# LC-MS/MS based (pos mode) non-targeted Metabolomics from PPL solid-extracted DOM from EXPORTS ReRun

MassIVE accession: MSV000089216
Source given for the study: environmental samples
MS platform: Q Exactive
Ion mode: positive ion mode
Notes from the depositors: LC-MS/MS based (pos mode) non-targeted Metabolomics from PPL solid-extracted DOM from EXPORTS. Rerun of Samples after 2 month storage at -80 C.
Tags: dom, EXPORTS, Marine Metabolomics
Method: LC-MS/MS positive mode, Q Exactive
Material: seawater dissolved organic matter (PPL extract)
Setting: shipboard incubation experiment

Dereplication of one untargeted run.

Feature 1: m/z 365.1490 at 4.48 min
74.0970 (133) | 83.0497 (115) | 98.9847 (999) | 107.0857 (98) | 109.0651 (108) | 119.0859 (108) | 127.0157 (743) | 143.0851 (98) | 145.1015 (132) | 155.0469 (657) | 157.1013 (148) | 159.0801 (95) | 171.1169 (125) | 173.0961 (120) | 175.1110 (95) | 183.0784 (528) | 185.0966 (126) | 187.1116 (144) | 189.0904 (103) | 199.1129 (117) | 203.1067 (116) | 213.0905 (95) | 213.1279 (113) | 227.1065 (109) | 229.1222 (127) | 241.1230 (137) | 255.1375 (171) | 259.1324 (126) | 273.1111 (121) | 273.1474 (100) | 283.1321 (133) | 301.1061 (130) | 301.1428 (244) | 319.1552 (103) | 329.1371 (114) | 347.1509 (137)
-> Ion formula C12H31O8P2+; adduct and structure open. (p = 1.00).
Assigned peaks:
183.0784 = C6H16O4P+
173.0961 = C12H13O+
159.0801 = C11H11O+
157.1013 = C12H13+
155.0469 = C4H12O4P+
145.1015 = C11H13+
143.0851 = C11H11+
127.0157 = C2H8O4P+
119.0859 = C9H11+
109.0651 = C7H9O+
107.0857 = C8H11+
98.9847 = H4O4P+
83.0497 = C5H7O+

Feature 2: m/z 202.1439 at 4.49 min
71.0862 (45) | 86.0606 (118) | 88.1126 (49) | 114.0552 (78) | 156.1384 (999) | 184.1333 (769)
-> Ion C10H20NO3+, likely [M+H]+ of C10H19NO3; structure open. Class: Fatty Acyls. (p = 0.99).
Possible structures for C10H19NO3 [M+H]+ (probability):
0.07 5-oxo-5-(pentylamino)pentanoic acid, CCCCCNC(=O)CCCC(=O)O
0.04 5-(3-methylbutylamino)-5-oxopentanoic acid, CC(C)CCNC(=O)CCCC(=O)O
0.89 none of these
Assigned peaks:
184.1333 = C10H18NO2+ (H2O lost)
156.1384 = C9H18NO+ (CH2O2 lost)
114.0552 = C5H8NO2+ (C5H12O lost)
88.1126 = C5H14N+
86.0606 = C4H8NO+
71.0862 = C5H11+

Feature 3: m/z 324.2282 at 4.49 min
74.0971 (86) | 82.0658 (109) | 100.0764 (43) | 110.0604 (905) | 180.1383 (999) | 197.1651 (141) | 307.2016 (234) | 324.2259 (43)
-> Ion formula C17H30N3O3+; adduct and structure open. (p = 0.97).
Assigned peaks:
324.2259 = C17H30N3O3+ precursor
307.2016 = C17H27N2O3+ (NH3 lost)
197.1651 = C11H21N2O+
180.1383 = C11H18NO+
110.0604 = C6H8NO+
100.0764 = C5H10NO+
82.0658 = C5H8N+
74.0971 = C4H12N+

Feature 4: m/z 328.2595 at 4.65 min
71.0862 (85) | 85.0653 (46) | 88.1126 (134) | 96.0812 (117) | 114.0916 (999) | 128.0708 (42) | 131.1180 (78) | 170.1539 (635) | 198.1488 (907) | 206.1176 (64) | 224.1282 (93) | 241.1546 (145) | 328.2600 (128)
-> Ion formula C17H34N3O3+; adduct and structure open. (p = 0.99).
Assigned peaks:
328.2600 = C17H34N3O3+ precursor
241.1546 = C12H21N2O3+ (C5H13N lost)
198.1488 = C11H20NO2+
170.1539 = C10H20NO+
131.1180 = C6H15N2O+
128.0708 = C6H10NO2+
114.0916 = C6H12NO+
96.0812 = C6H10N+
88.1126 = C5H14N+
85.0653 = C5H9O+
71.0862 = C5H11+

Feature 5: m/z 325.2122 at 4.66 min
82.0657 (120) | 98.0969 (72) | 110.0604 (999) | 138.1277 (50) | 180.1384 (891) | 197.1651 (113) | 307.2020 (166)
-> Ion formula C17H29N2O4+; adduct and structure open. (p = 0.99).
Assigned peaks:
307.2020 = C17H27N2O3+ (H2O lost)
197.1651 = C11H21N2O+
180.1384 = C11H18NO+
138.1277 = C9H16N+
110.0604 = C6H8NO+
98.0969 = C6H12N+
82.0657 = C5H8N+

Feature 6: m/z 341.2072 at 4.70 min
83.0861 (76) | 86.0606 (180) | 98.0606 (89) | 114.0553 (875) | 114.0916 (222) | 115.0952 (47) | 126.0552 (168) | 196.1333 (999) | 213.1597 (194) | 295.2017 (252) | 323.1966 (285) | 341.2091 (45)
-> Ion formula C17H29N2O5+; adduct and structure open. (p = 1.00).
Assigned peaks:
341.2091 = C17H29N2O5+ precursor
323.1966 = C17H27N2O4+ (H2O lost)
295.2017 = C16H27N2O3+ (CH2O2 lost)
213.1597 = C11H21N2O2+
196.1333 = C11H18NO2+
126.0552 = C6H8NO2+
114.0916 = C6H12NO+
114.0553 = C5H8NO2+
98.0606 = C5H8NO+
86.0606 = C4H8NO+
83.0861 = C6H11+

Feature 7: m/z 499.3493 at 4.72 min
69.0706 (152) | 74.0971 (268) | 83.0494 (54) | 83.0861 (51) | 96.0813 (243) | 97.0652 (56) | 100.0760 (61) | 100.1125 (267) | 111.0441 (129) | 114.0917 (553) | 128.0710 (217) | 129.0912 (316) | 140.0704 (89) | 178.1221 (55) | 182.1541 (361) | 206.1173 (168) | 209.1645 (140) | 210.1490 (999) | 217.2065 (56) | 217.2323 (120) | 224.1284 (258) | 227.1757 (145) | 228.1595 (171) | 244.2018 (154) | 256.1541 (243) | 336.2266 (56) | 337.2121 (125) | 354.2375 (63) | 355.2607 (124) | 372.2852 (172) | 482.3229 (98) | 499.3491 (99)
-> Ion C25H47N4O6+, likely [M+H]+ of C25H46N4O6; structure open. (p = 0.92).
Assigned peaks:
499.3491 = C25H47N4O6+ precursor
482.3229 = C25H44N3O6+ (NH3 lost)
355.2607 = C19H35N2O4+
337.2121 = C18H29N2O4+
244.2018 = C12H26N3O2+
228.1595 = C12H22NO3+
227.1757 = C12H23N2O2+
224.1284 = C12H18NO3+
210.1490 = C12H20NO2+
209.1645 = C12H21N2O+
206.1173 = C12H16NO2+
182.1541 = C11H20NO+
140.0704 = C7H10NO2+
129.0912 = C7H13O2+
128.0710 = C6H10NO2+
114.0917 = C6H12NO+
111.0441 = C6H7O2+
100.1125 = C6H14N+
100.0760 = C5H10NO+
97.0652 = C6H9O+
96.0813 = C6H10N+
83.0861 = C6H11+
83.0494 = C5H7O+
74.0971 = C4H12N+
69.0706 = C5H9+

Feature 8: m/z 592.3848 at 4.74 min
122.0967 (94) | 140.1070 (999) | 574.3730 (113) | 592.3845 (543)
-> Ion formula C33H54NO8+; adduct and structure open. (p = 0.91).
Assigned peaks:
592.3845 = C33H54NO8+ precursor
140.1070 = C8H14NO+
122.0967 = C8H12N+

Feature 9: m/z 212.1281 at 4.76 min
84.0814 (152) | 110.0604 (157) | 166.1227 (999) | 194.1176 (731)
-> Ion C11H18NO3+, likely [M+H]+ of C11H17NO3; structure open. (p = 0.71).
Assigned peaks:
194.1176 = C11H16NO2+ (H2O lost)
166.1227 = C10H16NO+ (CH2O2 lost)
110.0604 = C6H8NO+
84.0814 = C5H10N+

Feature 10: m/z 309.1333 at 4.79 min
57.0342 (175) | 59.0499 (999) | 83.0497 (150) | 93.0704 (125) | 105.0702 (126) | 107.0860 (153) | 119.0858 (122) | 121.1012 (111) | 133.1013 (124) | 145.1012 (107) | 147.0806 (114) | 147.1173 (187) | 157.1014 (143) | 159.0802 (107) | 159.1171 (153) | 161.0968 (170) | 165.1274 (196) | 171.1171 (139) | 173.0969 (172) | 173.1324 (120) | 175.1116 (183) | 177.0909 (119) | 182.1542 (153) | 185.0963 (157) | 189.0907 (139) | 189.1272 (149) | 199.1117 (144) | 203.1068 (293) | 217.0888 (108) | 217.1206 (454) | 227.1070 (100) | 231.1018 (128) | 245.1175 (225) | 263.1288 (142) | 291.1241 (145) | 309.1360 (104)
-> Ion C16H21O6+, likely [M+H]+ of C16H20O6; structure open. (p = 0.94).
Assigned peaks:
309.1360 = C16H21O6+ precursor
291.1241 = C16H19O5+ (H2O lost)
263.1288 = C15H19O4+ (CH2O2 lost)
245.1175 = C15H17O3+ (CH2O2 + H2O lost)
231.1018 = C14H15O3+ (C2H6O3 lost)
227.1070 = C15H15O2+ (CH6O4 lost)
203.1068 = C13H15O2+
199.1117 = C14H15O+
189.1272 = C13H17O+
189.0907 = C12H13O2+
185.0963 = C13H13O+
177.0909 = C11H13O2+
175.1116 = C12H15O+
173.1324 = C13H17+
173.0969 = C12H13O+
171.1171 = C13H15+
165.1274 = C11H17O+
161.0968 = C11H13O+
159.1171 = C12H15+
159.0802 = C11H11O+
157.1014 = C12H13+
147.1173 = C11H15+
147.0806 = C10H11O+
145.1012 = C11H13+
133.1013 = C10H13+
121.1012 = C9H13+
119.0858 = C9H11+
107.0860 = C8H11+
105.0702 = C8H9+
93.0704 = C7H9+
83.0497 = C5H7O+
59.0499 = C3H7O+
57.0342 = C3H5O+

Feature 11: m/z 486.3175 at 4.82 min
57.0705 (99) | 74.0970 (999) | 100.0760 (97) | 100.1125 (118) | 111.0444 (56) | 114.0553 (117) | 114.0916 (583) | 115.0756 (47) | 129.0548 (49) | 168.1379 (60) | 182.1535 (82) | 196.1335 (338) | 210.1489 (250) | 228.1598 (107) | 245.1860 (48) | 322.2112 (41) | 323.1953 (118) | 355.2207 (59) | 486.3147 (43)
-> Ion C24H44N3O7+, likely [M+H]+ of C24H43N3O7; structure open. (p = 0.93).
Possible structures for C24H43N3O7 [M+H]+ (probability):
0.14 O=C(O)CCCCCNC(=O)CCCCCNC(=O)CCCCCNC(=O)CCCCC(=O)O
0.86 none of these
Assigned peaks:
486.3147 = C24H44N3O7+ precursor
245.1860 = C12H25N2O3+
228.1598 = C12H22NO3+
210.1489 = C12H20NO2+
196.1335 = C11H18NO2+
182.1535 = C11H20NO+
168.1379 = C10H18NO+
129.0548 = C6H9O3+
115.0756 = C6H11O2+
114.0916 = C6H12NO+
114.0553 = C5H8NO2+
111.0444 = C6H7O2+
100.1125 = C6H14N+
100.0760 = C5H10NO+
74.0970 = C4H12N+
57.0705 = C4H9+

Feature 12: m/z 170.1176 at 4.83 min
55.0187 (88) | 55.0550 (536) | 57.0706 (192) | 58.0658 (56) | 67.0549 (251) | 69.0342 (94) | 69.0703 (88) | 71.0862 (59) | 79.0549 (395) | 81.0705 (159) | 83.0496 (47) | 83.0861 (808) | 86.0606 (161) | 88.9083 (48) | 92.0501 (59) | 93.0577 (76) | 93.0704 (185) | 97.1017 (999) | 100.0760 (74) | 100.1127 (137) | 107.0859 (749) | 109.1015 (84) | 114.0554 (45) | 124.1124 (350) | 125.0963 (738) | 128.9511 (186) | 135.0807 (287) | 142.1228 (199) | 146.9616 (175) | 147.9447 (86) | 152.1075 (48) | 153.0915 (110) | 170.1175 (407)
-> Level 3: related to the [M+H-H2O]+ ion of Azelaic acid, O=C(O)CCCCCCCC(=O)O, with +HN -O (-0.9840 Da). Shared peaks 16, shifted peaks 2. Ion formula C9H16NO2+. The scaffold is a hypothesis.
Assigned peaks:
170.1175 = C9H16NO2+ precursor
135.0807 = C9H11O+ (H2O + NH3 lost)
125.0963 = C8H13O+ (CH3NO lost)
124.1124 = C8H14N+ (CH2O2 lost)
107.0859 = C8H11+ (CH5NO2 lost)
100.1127 = C6H14N+ (C3H2O2 lost)
97.1017 = C7H13+ (C2H3NO2 lost)
93.0704 = C7H9+ (C2H7NO2 lost)
86.0606 = C4H8NO+ (C5H8O lost)
83.0861 = C6H11+ (C3H5NO2 lost)
83.0496 = C5H7O+ (C4H9NO lost)
81.0705 = C6H9+ (C3H7NO2 lost)
79.0549 = C6H7+ (C3H9NO2 lost)
69.0703 = C5H9+
69.0342 = C4H5O+
67.0549 = C5H7+
58.0658 = C3H8N+
55.0550 = C4H7+
55.0187 = C3H3O+

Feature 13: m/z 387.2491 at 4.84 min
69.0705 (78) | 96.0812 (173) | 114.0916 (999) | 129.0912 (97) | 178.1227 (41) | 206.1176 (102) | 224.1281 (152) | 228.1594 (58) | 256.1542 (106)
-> Ion C19H35N2O6+, likely [M+H]+ of C19H34N2O6; structure open. (p = 1.00).
Assigned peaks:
256.1542 = C13H22NO4+
228.1594 = C12H22NO3+
224.1281 = C12H18NO3+
206.1176 = C12H16NO2+
178.1227 = C11H16NO+
129.0912 = C7H13O2+
114.0916 = C6H12NO+
96.0812 = C6H10N+
69.0705 = C5H9+

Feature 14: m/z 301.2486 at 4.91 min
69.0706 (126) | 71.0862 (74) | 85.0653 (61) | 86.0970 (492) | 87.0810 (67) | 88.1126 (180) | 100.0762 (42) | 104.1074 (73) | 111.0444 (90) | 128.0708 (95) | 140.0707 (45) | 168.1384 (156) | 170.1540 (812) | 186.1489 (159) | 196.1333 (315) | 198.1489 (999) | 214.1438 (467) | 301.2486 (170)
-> Ion formula C16H33N2O3+; adduct and structure open. (p = 1.00).
Assigned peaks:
301.2486 = C16H33N2O3+ precursor
214.1438 = C11H20NO3+ (C5H13N lost)
198.1489 = C11H20NO2+
186.1489 = C10H20NO2+
170.1540 = C10H20NO+
168.1384 = C10H18NO+
140.0707 = C7H10NO2+
128.0708 = C6H10NO2+
111.0444 = C6H7O2+
104.1074 = C5H14NO+
100.0762 = C5H10NO+
88.1126 = C5H14N+
87.0810 = C5H11O+
86.0970 = C5H12N+
85.0653 = C5H9O+
71.0862 = C5H11+
69.0706 = C5H9+

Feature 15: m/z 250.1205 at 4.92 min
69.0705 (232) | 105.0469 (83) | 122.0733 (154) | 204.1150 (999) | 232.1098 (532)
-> Ion C11H21ClNO3+, likely [M+H]+ of C11H20ClNO3; structure open. Class: Fatty Acyls. (p = 0.97).
Possible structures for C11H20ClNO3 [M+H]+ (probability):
0.21 O=C(O)CCCCC(=O)NCCCCCCl (in silico)
0.79 none of these
Assigned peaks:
232.1098 = C11H19ClNO2+ (H2O lost)
204.1150 = C10H19ClNO+ (CH2O2 lost)
122.0733 = C5H13ClN+
105.0469 = C5H10Cl+
69.0705 = C5H9+

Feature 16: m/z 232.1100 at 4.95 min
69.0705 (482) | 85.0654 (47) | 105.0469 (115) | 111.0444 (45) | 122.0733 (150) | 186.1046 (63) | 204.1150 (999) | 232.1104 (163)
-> Ion formula C11H19ClNO2+; adduct and structure open. (p = 0.99).
Assigned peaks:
232.1104 = C11H19ClNO2+ precursor
204.1150 = C10H19ClNO+ (CO lost)
186.1046 = C10H17ClN+ (CH2O2 lost)
122.0733 = C5H13ClN+
111.0444 = C6H7O2+
105.0469 = C5H10Cl+
85.0654 = C5H9O+
69.0705 = C5H9+

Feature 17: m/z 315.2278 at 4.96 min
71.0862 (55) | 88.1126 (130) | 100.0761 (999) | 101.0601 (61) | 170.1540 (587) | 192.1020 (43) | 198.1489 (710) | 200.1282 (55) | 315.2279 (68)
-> Ion C16H31N2O4+, likely [M+H]+ of C16H30N2O4; structure open. (p = 0.98).
Possible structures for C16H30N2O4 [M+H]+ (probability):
0.11 CCCCCNC(=O)CCCCC(=O)NCCCCC(=O)O (in silico)
0.89 none of these
Assigned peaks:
315.2279 = C16H31N2O4+ precursor
200.1282 = C10H18NO3+
198.1489 = C11H20NO2+
170.1540 = C10H20NO+
101.0601 = C5H9O2+
100.0761 = C5H10NO+
88.1126 = C5H14N+
71.0862 = C5H11+

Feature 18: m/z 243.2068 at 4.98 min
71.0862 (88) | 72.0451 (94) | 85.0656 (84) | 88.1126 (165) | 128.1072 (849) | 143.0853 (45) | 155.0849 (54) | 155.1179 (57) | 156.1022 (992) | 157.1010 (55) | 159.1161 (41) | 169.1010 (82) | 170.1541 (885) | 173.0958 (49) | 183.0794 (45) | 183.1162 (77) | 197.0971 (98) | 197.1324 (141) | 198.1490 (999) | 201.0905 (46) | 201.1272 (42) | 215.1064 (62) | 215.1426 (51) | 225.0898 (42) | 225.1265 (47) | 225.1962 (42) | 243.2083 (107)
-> Ion C13H27N2O2+, likely [M+H]+ of C13H26N2O2; structure open. Class: Fatty Acyls. (p = 1.00).
Assigned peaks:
243.2083 = C13H27N2O2+ precursor
225.1962 = C13H25N2O+ (H2O lost)
198.1490 = C11H20NO2+ (C2H7N lost)
170.1541 = C10H20NO+ (C3H7NO lost)
156.1022 = C8H14NO2+ (C5H13N lost)
155.1179 = C8H15N2O+ (C5H12O lost)
128.1072 = C7H14NO+
88.1126 = C5H14N+
85.0656 = C5H9O+
72.0451 = C3H6NO+
71.0862 = C5H11+
